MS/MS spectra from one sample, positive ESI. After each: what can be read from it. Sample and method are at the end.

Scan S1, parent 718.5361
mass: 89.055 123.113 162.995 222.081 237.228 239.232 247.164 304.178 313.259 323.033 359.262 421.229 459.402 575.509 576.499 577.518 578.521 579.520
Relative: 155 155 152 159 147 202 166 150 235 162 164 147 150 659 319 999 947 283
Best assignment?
PE 34:1, C39H76NO8P, [M+H]+; phosphatidylethanolamine by its class-specific fragments. Sum composition; the individual chains are not resolved. Retention 11.5 min.
Peak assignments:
- 577.518: C37H69O4+
- 576.499: C36H66NO4+
- 459.402: C27H55O5+
- 359.262: C26H33N+•

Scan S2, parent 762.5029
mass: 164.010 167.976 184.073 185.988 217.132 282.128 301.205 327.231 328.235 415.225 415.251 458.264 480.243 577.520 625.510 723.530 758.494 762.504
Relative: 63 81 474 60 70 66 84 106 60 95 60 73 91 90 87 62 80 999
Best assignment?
Precursor ion composition C43H73NO8P+; no structure assigned. Retention 13.1 min.
Peak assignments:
- 762.504: precursor
- 577.520: C37H69O4+
- 458.264: C23H41NO6P+
- 282.128: C21H16N+
- 184.073: C5H15NO4P+
- 164.010: C4H7NO4P+

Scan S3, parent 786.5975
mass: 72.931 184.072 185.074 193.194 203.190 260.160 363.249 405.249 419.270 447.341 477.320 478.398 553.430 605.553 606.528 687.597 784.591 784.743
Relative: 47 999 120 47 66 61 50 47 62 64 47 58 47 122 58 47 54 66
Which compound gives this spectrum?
Lipid: PC 36:2 (C44H84NO8P, [M+H]+). Retention 9.9 min.
Peak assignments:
- 478.398: C26H57NO4P+
- 193.194: C14H25+
- 184.072: C5H15NO4P+

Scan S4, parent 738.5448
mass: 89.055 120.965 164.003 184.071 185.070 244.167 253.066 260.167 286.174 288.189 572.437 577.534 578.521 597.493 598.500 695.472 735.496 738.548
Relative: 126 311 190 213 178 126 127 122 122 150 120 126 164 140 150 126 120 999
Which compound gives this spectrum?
Level 3: PC O-34:5 | C42H76NO7P | [M+H]+. Retention 10.9 min.
Peak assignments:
- 738.548: precursor
- 572.437: C36H61O3P+•

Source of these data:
Organism or sample type: Pseudomonas aeruginosa
Acquired on: maXis
Strain: PA14
Treatment: no bicarbonate (control)
Dataset: Bicarbonate and Pseudomonas 3D
MassIVE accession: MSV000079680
